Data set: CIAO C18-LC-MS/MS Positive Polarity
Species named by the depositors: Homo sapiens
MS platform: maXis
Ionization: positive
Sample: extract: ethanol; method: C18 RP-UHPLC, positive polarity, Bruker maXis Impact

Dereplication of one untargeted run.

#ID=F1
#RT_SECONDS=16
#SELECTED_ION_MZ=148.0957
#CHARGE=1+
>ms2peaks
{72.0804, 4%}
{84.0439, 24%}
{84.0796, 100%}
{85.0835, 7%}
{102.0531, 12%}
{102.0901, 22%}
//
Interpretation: Composition C6H14NO3+; not identified further. Class: Carboxylic acids and derivatives. Confidence 0.92.
Fragment ions: 72.0804 = C4H10N+; 84.0439 = C4H6NO+; 84.0796 = C5H10N+; 102.0901 = C5H12NO+

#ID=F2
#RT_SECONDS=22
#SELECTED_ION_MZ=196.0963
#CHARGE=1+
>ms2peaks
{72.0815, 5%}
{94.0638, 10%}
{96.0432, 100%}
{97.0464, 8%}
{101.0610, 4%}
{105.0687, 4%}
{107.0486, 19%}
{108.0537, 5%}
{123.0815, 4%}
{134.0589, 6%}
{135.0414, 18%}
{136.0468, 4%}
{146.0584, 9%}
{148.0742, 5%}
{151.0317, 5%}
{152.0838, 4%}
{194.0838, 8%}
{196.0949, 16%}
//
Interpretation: Composition C10H14NO3+; not identified further. Confidence 0.99.
Fragment ions: 94.0638 = C6H8N+; 96.0432 = C5H6NO+; 105.0687 = C8H9+; 107.0486 = C7H7O+; 134.0589 = C8H8NO+; 146.0584 = C9H8NO+; 148.0742 = C9H10NO+; 196.0949 = precursor

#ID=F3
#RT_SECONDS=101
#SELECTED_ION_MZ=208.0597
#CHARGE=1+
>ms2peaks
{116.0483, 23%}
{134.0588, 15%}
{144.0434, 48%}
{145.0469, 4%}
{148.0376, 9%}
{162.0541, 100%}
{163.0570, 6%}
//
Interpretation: C10H10NO4+; most likely C10H9NO4 as [M+H]+. No structure assigned. Class: Indoles and derivatives. Confidence 1.00.
Chance of each structure for C10H9NO4 [M+H]+: 2-(7-hydroxy-2-oxo-1,3-dihydroindol-3-yl)acetic acid, O=C(O)CC1C(=O)Nc2c(O)cccc21 (0.14); 2-(6-hydroxy-2-oxo-1,3-dihydroindol-3-yl)acetic acid, O=C(O)CC1C(=O)Nc2cc(O)ccc21 (0.05); 2-(5-hydroxy-2-oxo-1,3-dihydroindol-3-yl)acetic acid, O=C(O)CC1C(=O)Nc2ccc(O)cc21 (in silico) (0.03); not listed (0.78)
Fragment ions: 116.0483 = C8H6N+; 134.0588 = C8H8NO+; 144.0434 = C9H6NO+; 148.0376 = C8H6NO2+; 162.0541 = C9H8NO2+

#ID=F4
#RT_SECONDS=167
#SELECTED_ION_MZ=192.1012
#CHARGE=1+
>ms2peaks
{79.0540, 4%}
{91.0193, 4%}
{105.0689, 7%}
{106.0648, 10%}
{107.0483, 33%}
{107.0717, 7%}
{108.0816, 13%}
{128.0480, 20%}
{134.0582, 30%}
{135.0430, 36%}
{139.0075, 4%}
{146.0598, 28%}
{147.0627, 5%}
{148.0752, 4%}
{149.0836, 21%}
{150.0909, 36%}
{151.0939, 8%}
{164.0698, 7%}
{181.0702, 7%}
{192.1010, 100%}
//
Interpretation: Composition C11H14NO2+; not identified further. Class: Pyridines and derivatives. Confidence 1.00.
Fragment ions: 79.0540 = C6H7+; 105.0689 = C8H9+; 106.0648 = C7H8N+; 107.0483 = C7H7O+; 107.0717 = C7H9N+•; 128.0480 = C9H6N+; 135.0430 = C8H7O2+; 146.0598 = C9H8NO+; 148.0752 = C9H10NO+; 150.0909 = C9H12NO+; 164.0698 = C9H10NO2+; 192.1010 = precursor

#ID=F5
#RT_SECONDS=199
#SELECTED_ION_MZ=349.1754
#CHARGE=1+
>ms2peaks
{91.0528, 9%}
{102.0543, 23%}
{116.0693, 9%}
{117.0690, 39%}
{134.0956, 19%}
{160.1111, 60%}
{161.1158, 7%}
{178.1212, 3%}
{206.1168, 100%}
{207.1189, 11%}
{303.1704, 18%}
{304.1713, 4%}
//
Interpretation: Level 2: Enalaprilat | C18H24N2O5 | [M+H]+ | CC(NC(CCc1ccccc1)C(=O)O)C(=O)N1CCCC1C(=O)O Could also be CC(NC(CCc1ccccc1)C(=O)O)C(=O)C1CCCN1C(=O)O. (Organic acids and derivatives > Carboxylic acids and derivatives).
Fragment ions: 91.0528 = C7H7+; 102.0543 = C4H8NO2+; 116.0693 = C5H10NO2+; 117.0690 = C9H9+; 134.0956 = C9H12N+; 160.1111 = C11H14N+; 178.1212 = C11H16NO+; 206.1168 = C12H16NO2+

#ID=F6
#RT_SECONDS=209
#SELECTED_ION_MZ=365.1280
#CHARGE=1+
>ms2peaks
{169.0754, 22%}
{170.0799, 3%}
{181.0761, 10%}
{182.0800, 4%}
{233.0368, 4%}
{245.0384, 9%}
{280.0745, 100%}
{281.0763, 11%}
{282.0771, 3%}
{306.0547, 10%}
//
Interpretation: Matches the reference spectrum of Hydroxytorasemide. Formula C16H20N4O4S, ion [M+H]+, structure CC(C)NC(=O)NS(=O)(=O)c1cnccc1Nc1cccc(CO)c1.
Fragment ions: 169.0754 = C11H9N2+; 233.0368 = C11H9N2O2S+

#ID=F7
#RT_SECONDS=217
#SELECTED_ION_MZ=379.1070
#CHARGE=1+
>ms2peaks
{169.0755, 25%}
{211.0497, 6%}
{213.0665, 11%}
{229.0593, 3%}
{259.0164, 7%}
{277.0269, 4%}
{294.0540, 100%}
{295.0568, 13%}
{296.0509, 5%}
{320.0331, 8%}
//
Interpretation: Neutral formula C16H18N4O5S ([M+H]+); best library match Torasemidecarboxylic acid, SMILES N(c1cccc(C(=O)O)c1)c1ccncc1S(=O)(=O)NC(=O)NC(C)C.
Fragment ions: 169.0755 = C11H9N2+; 259.0164 = C12H7N2O3S+; 277.0269 = C12H9N2O4S+

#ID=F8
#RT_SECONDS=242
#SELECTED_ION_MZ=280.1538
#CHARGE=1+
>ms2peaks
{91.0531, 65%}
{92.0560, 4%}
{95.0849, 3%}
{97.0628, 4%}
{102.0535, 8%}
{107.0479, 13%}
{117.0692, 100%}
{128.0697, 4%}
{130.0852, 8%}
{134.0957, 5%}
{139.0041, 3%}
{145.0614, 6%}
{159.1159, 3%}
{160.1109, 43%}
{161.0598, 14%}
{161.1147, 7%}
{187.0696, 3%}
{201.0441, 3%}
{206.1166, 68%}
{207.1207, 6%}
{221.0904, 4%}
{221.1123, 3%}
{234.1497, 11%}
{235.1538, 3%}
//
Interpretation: Composition C15H22NO4+; not identified further. Class: Carboxylic acids and derivatives. Confidence 1.00.
Fragment ions: 91.0531 = C7H7+; 102.0535 = C4H8NO2+; 107.0479 = C7H7O+; 117.0692 = C9H9+; 130.0852 = C6H12NO2+; 134.0957 = C9H12N+; 160.1109 = C11H14N+; 206.1166 = C12H16NO2+

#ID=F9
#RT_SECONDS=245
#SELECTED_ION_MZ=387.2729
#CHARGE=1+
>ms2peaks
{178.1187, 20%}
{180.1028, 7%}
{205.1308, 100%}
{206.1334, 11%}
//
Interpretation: Composition C20H36N4NaO2+; not identified further. Confidence 0.98.
Fragment ions: 178.1187 = C9H17NNaO+; 205.1308 = C10H18N2NaO+

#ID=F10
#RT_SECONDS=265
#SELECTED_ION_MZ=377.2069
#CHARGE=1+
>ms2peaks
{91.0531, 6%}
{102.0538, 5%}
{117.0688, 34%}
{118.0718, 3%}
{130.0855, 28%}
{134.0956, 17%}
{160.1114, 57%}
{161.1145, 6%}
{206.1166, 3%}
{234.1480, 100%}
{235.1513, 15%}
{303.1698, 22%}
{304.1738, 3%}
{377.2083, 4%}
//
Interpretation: Putatively Enalapril (C20H28N2O5, [M+H]+): CCOC(=O)C(CCc1ccccc1)NC(C)C(=O)N1CCCC1C(=O)O. (Organic acids and derivatives / Carboxylic acids and derivatives).
Fragment ions: 91.0531 = C7H7+ benzyl/tropylium; 102.0538 = C4H8NO2+; 117.0688 = C9H9+; 130.0855 = C6H12NO2+; 134.0956 = C9H12N+; 160.1114 = C11H14N+; 206.1166 = C12H16NO2+; 234.1480 = C14H20NO2+; 377.2083 = precursor

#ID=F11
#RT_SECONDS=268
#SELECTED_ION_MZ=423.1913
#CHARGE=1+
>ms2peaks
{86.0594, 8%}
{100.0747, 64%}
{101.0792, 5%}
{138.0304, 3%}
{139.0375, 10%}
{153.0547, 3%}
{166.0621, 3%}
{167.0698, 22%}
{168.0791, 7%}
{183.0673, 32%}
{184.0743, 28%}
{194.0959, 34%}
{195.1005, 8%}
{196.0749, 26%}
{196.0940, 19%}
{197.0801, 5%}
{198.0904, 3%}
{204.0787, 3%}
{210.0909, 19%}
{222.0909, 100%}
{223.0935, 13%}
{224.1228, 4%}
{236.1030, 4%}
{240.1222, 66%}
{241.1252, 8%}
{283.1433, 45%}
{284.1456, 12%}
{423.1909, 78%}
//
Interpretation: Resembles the [M+H]+ spectrum of Carvedilol (COc1ccccc1OCCNCC(O)COc1cccc2[nH]c3ccccc3c12, m/z 407.1965); the precursor differs by +O. (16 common, 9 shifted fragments) Ion C24H27N2O5+, neutral C24H26N2O5. The scaffold is a hypothesis.
Fragment ions: 86.0594 = C4H8NO+; 100.0747 = C5H10NO+; 139.0375 = C7H7O3+; 167.0698 = C9H11O3+; 168.0791 = C12H10N+; 183.0673 = C12H9NO+•; 184.0743 = C12H10NO+; 194.0959 = C14H12N+; 196.0749 = C13H10NO+; 198.0904 = C13H12NO+; 204.0787 = C15H10N+; 210.0909 = C14H12NO+; 222.0909 = C15H12NO+; 240.1222 = C12H18NO4+; 283.1433 = C17H19N2O2+; 423.1909 = precursor

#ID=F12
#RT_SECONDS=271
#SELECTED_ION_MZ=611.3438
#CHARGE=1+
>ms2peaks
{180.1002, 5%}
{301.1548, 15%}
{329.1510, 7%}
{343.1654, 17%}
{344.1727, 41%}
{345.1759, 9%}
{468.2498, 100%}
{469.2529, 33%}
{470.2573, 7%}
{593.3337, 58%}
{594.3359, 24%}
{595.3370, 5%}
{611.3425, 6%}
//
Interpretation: C33H47N4O7+; most likely C33H46N4O7 as [M+H]+. No structure assigned. Class: Tetrapyrroles and derivatives. Confidence 0.99.
Chance of each structure for C33H46N4O7 [M+H]+: CCC1C(C=C2NC(Cc3[nH]c(CC4NC(=O)C(C(C)O)=C4C)c(C)c3CCC(=O)O)=C(CCC(=O)O)C2C)NC(=O)C1C (0.06); CC=C1C(O)NC(Cc2[nH]c(C=c3[nH]c(=C(O)C4NC(=O)C(C)C4CC)c(C)c3CCC(=O)O)c(CCC(=O)O)c2C)C1C (0.06); not listed (0.88)
Fragment ions: 180.1002 = C10H14NO2+; 301.1548 = C20H19N3+•; 329.1510 = C23H21O2+; 343.1654 = C22H21N3O+•; 344.1727 = C22H22N3O+; 468.2498 = C31H34NO3+; 611.3425 = precursor

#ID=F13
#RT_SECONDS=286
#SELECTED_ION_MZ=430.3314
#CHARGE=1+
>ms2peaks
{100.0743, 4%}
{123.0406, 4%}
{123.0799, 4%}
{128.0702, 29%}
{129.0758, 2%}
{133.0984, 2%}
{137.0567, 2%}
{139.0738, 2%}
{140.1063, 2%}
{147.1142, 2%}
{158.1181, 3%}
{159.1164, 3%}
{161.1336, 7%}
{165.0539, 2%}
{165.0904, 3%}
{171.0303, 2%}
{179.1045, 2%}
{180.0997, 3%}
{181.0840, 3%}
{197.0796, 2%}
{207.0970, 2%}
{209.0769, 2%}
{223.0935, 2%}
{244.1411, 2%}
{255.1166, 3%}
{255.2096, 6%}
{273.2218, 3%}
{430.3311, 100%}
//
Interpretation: Composition C27H44NO3+; not identified further. Confidence 0.96.
Fragment ions: 100.0743 = C5H10NO+; 128.0702 = C6H10NO2+; 139.0738 = C8H11O2+; 140.1063 = C8H14NO+; 159.1164 = C12H15+; 165.0539 = C9H9O3+; 165.0904 = C10H13O2+; 255.2096 = C19H27+; 430.3311 = precursor

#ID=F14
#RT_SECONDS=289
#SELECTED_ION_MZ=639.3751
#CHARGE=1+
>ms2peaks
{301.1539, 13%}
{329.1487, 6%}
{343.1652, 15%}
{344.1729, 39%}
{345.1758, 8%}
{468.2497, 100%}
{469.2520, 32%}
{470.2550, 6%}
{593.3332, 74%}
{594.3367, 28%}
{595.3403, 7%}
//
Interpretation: C35H51N4O7+; most likely C35H50N4O7 as [M+H]+. No structure assigned. Class: Tetrapyrroles and derivatives. Confidence 0.93.
Fragment ions: 301.1539 = C17H21N2O3+; 329.1487 = C18H21N2O4+; 343.1652 = C22H21N3O+•; 344.1729 = C22H22N3O+; 468.2497 = C28H36O6+•

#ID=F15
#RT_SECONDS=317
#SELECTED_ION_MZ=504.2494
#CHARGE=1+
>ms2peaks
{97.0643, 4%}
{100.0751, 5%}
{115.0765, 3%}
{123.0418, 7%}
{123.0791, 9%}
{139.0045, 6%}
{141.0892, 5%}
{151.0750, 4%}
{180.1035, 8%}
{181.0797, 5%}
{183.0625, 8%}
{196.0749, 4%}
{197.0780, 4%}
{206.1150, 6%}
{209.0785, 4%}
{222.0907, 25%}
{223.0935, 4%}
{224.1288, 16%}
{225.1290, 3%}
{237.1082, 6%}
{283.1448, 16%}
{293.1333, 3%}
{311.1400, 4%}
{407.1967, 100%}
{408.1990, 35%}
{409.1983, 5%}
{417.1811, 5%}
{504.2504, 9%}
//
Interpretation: C29H34N3O5+; most likely C29H33N3O5 as [M+H]+. No structure assigned. Confidence 0.94.
Chance of each structure for C29H33N3O5 [M+H]+: COc1ccccc1OCCNCC(COc1cccc2[nH]c3ccccc3c12)OC(=O)C1CCCN1 (in silico) (0.09); COc1ccccc1OCCN(CC(O)COc1cccc2[nH]c3ccccc3c12)C(=O)C1CCCN1 (in silico) (0.08); not listed (0.83)
Fragment ions: 97.0643 = C6H9O+; 100.0751 = C5H10NO+; 151.0750 = C9H11O2+; 222.0907 = C15H12NO+; 224.1288 = C15H16N2+•; 407.1967 = C27H25N3O+•; 504.2504 = precursor

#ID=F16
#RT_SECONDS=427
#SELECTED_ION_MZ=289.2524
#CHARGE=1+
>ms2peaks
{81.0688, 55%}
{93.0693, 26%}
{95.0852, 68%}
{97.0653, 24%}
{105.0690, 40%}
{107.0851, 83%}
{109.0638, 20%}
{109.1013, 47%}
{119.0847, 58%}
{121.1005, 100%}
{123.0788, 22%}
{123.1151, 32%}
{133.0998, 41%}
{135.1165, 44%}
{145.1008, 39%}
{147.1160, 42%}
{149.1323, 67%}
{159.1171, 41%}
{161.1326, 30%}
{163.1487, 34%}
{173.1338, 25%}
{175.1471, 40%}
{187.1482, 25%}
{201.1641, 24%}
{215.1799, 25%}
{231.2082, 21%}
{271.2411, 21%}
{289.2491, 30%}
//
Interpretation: Composition C20H33O+; not identified further. Confidence 1.00.
Fragment ions: 81.0688 = C6H9+; 93.0693 = C7H9+; 95.0852 = C7H11+; 105.0690 = C8H9+; 107.0851 = C8H11+; 109.0638 = C7H9O+; 109.1013 = C8H13+; 119.0847 = C9H11+; 121.1005 = C9H13+; 123.1151 = C9H15+; 133.0998 = C10H13+; 135.1165 = C10H15+; 145.1008 = C11H13+; 147.1160 = C11H15+; 149.1323 = C11H17+; 175.1471 = C13H19+; 271.2411 = C20H31+; 289.2491 = precursor

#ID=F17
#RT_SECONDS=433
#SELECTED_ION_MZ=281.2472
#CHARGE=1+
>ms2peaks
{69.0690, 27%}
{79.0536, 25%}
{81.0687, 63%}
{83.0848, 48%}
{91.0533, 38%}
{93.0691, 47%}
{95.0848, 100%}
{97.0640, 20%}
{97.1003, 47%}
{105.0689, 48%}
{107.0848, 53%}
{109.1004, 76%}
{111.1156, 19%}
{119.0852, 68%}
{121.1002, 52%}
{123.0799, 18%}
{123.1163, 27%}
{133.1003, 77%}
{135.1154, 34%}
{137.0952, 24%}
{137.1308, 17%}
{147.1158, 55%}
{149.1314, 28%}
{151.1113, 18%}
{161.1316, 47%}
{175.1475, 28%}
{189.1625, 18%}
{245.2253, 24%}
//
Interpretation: Composition C18H33O2+; not identified further. Class: Fatty Acyls. Confidence 1.00.
Fragment ions: 69.0690 = C5H9+; 79.0536 = C6H7+; 81.0687 = C6H9+; 83.0848 = C6H11+; 91.0533 = C7H7+; 93.0691 = C7H9+; 95.0848 = C7H11+; 97.0640 = C6H9O+; 97.1003 = C7H13+; 105.0689 = C8H9+; 107.0848 = C8H11+; 109.1004 = C8H13+; 111.1156 = C8H15+; 119.0852 = C9H11+; 121.1002 = C9H13+; 123.1163 = C9H15+; 133.1003 = C10H13+; 135.1154 = C10H15+; 137.0952 = C9H13O+; 137.1308 = C10H17+; 147.1158 = C11H15+; 149.1314 = C11H17+; 151.1113 = C10H15O+; 245.2253 = C18H29+

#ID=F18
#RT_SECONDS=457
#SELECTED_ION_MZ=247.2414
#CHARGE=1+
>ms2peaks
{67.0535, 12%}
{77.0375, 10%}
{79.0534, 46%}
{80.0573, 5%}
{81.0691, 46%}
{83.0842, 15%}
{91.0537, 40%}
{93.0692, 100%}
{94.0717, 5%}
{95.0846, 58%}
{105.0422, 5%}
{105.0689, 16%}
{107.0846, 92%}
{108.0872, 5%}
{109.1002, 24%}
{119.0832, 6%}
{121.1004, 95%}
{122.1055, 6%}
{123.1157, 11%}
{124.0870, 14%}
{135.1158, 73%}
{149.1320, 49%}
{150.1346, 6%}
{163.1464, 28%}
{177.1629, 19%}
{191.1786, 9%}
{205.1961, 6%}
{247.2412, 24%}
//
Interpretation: Composition C18H31+; not identified further. Confidence 1.00.
Fragment ions: 67.0535 = C5H7+; 77.0375 = C6H5+; 79.0534 = C6H7+; 81.0691 = C6H9+; 83.0842 = C6H11+; 91.0537 = C7H7+; 93.0692 = C7H9+; 95.0846 = C7H11+; 105.0689 = C8H9+; 107.0846 = C8H11+; 109.1002 = C8H13+; 121.1004 = C9H13+; 123.1157 = C9H15+; 135.1158 = C10H15+; 149.1320 = C11H17+; 163.1464 = C12H19+; 177.1629 = C13H21+; 191.1786 = C14H23+; 247.2412 = precursor
